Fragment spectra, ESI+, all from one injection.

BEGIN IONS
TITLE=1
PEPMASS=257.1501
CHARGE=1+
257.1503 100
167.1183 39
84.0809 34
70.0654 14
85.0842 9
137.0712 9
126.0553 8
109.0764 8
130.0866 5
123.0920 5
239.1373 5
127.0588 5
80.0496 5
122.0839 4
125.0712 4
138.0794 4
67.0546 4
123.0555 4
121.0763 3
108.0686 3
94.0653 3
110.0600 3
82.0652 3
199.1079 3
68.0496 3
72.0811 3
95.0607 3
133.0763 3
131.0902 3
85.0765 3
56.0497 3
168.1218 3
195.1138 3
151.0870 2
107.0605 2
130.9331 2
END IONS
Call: Formula C12H20N2O4 ([M+H]+), rings plus double bonds: 4. No structure assigned. Eluted at 1185 s. CE 53.
Annotated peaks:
- m/z 56.0497 C3H6N+
- m/z 67.0546 C5H7+
- m/z 68.0496 C4H6N+
- m/z 70.0654 C4H8N+
- m/z 72.0811 C4H10N+
- m/z 80.0496 C5H6N+
- m/z 82.0652 C5H8N+
- m/z 84.0809 C5H10N+
- m/z 85.0765 C4H9N2+
- m/z 94.0653 C6H8N+
- m/z 95.0607 C5H7N2+
- m/z 107.0605 C6H7N2+
- m/z 109.0764 C6H9N2+
- m/z 110.0600 C6H8NO+
- m/z 121.0763 C7H9N2+
- m/z 122.0839 C7H10N2+•
- m/z 123.0555 C6H7N2O+
- m/z 123.0920 C7H11N2+
- m/z 125.0712 C6H9N2O+
- m/z 126.0553 C6H8NO2+
- m/z 130.0866 C6H12NO2+
- m/z 133.0763 C8H9N2+
- m/z 137.0712 C7H9N2O+
- m/z 138.0794 C7H10N2O+•
- m/z 151.0870 C8H11N2O+
- m/z 167.1183 C9H15N2O+ (C3H6O3 lost)
- m/z 195.1138 C10H15N2O2+ (C2H6O2 lost)
- m/z 199.1079 C9H15N2O3+ (C3H6O lost)
- m/z 257.1503 C12H21N2O4+ precursor

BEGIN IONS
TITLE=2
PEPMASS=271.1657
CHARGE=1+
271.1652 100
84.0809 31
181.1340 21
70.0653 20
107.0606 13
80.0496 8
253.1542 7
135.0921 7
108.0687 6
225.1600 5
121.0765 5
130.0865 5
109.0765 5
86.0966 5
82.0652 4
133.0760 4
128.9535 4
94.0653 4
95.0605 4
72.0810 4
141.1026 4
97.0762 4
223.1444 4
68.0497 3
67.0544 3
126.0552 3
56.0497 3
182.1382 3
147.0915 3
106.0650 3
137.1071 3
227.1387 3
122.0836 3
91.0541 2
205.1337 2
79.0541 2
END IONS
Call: Tentative composition C13H23N2O4+. Confidence 0.88. Eluted at 1186 s. CE 53.
Annotated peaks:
- m/z 56.0497 C3H6N+
- m/z 67.0544 C5H7+
- m/z 68.0497 C4H6N+
- m/z 70.0653 C4H8N+
- m/z 72.0810 C4H10N+
- m/z 79.0541 C6H7+
- m/z 80.0496 C5H6N+
- m/z 82.0652 C5H8N+
- m/z 84.0809 C5H10N+
- m/z 86.0966 C5H12N+
- m/z 91.0541 C7H7+
- m/z 94.0653 C6H8N+
- m/z 95.0605 C5H7N2+
- m/z 97.0762 C5H9N2+
- m/z 106.0650 C7H8N+
- m/z 107.0606 C6H7N2+
- m/z 108.0687 C6H8N2+•
- m/z 109.0765 C6H9N2+
- m/z 121.0765 C7H9N2+
- m/z 126.0552 C6H8NO2+
- m/z 130.0865 C6H12NO2+
- m/z 133.0760 C8H9N2+
- m/z 135.0921 C8H11N2+
- m/z 137.1071 C8H13N2+
- m/z 141.1026 C7H13N2O+
- m/z 147.0915 C9H11N2+
- m/z 181.1340 C10H17N2O+ (C3H6O3 lost)
- m/z 205.1337 C12H17N2O+ (CH6O3 lost)
- m/z 223.1444 C12H19N2O2+ (CH4O2 lost)
- m/z 225.1600 C12H21N2O2+ (CH2O2 lost)
- m/z 227.1387 C11H19N2O3+ (C2H4O lost)
- m/z 253.1542 C13H21N2O3+ (H2O lost)
- m/z 271.1652 C13H23N2O4+ precursor

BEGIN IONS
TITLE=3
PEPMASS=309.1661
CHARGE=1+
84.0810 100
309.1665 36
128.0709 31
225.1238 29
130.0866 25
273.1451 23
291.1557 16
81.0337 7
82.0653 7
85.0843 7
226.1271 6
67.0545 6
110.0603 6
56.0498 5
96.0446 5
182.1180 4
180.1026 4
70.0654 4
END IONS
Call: Level 3: C12H24N2O7 | [M+H]+ | fructosyl-lysine or isomer | NC(CCCCNCC(=O)C(O)C(O)C(O)CO)C(=O)O. Eluted at 1186 s. CE 53.
Annotated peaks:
- m/z 81.0337 C5H5O+
- m/z 82.0653 C5H8N+
- m/z 84.0810 C5H10N+
- m/z 96.0446 C5H6NO+
- m/z 110.0603 C6H8NO+
- m/z 128.0709 C6H10NO2+
- m/z 130.0866 C6H12NO2+
- m/z 180.1026 C10H14NO2+
- m/z 225.1238 C11H17N2O3+ (CH8O4 lost)
- m/z 273.1451 C12H21N2O5+ (2 H2O lost)
- m/z 291.1557 C12H23N2O6+ (H2O lost)
- m/z 309.1665 C12H25N2O7+ precursor

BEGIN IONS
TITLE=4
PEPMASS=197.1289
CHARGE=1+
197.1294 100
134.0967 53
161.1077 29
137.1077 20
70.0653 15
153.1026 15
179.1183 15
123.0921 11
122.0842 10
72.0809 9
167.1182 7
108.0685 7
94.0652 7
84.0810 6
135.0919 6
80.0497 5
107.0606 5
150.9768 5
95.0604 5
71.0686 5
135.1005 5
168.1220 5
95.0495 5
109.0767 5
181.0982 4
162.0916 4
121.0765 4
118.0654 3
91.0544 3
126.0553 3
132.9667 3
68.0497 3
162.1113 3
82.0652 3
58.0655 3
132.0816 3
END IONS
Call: Tentative composition C10H17N2O2+. Confidence 0.56. Eluted at 1188 s. CE 53.
Annotated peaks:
- m/z 58.0655 C3H8N+
- m/z 68.0497 C4H6N+
- m/z 70.0653 C4H8N+
- m/z 72.0809 C4H10N+
- m/z 80.0497 C5H6N+
- m/z 82.0652 C5H8N+
- m/z 84.0810 C5H10N+
- m/z 91.0544 C7H7+
- m/z 94.0652 C6H8N+
- m/z 95.0495 C6H7O+
- m/z 95.0604 C5H7N2+
- m/z 107.0606 C6H7N2+ (C4H10O2 lost)
- m/z 108.0685 C6H8N2+•
- m/z 109.0767 C6H9N2+ (C4H8O2 lost)
- m/z 118.0654 C8H8N+ (C2H9NO2 lost)
- m/z 121.0765 C7H9N2+ (C3H8O2 lost)
- m/z 122.0842 C7H10N2+•
- m/z 123.0921 C7H11N2+ (C3H6O2 lost)
- m/z 126.0553 C6H8NO2+ (C4H9N lost)
- m/z 132.0816 C9H10N+ (CH7NO2 lost)
- m/z 134.0967 C9H12N+ (CH5NO2 lost)
- m/z 135.0919 C8H11N2+ (C2H6O2 lost)
- m/z 137.1077 C8H13N2+ (C2H4O2 lost)
- m/z 153.1026 C8H13N2O+ (C2H4O lost)
- m/z 161.1077 C10H13N2+ (2 H2O lost)
- m/z 162.0916 C10H12NO+ (H2O + NH3 lost)
- m/z 167.1182 C9H15N2O+ (CH2O lost)
- m/z 179.1183 C10H15N2O+ (H2O lost)
- m/z 181.0982 C9H13N2O2+ (CH4 lost)
- m/z 197.1294 C10H17N2O2+ precursor

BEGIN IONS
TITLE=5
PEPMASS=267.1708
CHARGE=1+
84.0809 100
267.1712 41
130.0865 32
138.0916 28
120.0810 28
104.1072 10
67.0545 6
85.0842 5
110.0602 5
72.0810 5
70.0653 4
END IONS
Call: The ion is C14H23N2O3+. Confidence 0.99. Eluted at 1189 s. CE 53.
Annotated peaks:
- m/z 67.0545 C5H7+
- m/z 70.0653 C4H8N+
- m/z 72.0810 C4H10N+
- m/z 84.0809 C5H10N+
- m/z 104.1072 C5H14NO+
- m/z 110.0602 C6H8NO+
- m/z 120.0810 C8H10N+
- m/z 130.0865 C6H12NO2+
- m/z 138.0916 C8H12NO+
- m/z 267.1712 C14H23N2O3+ precursor

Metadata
Species named by the depositors: Mus musculus
Mass spectrometer: Thermo Q Exactive Orbitrap
Preparation in this study: Stool homogenized in 50% acetonitrile, extracted with cold methanol containing labelled internal standards; 10 uL injected on HILIC (ZIC-pHILIC) LC-MS, Q Exactive Orbitrap, full scan with polarity switching, 85-1275 m/z; IDEOM processing.
Run details: material: Feces; chromatography: HILIC; Merck SeQuant ZIC-pHILIC (150 x 2.1mm,5um)
Dataset: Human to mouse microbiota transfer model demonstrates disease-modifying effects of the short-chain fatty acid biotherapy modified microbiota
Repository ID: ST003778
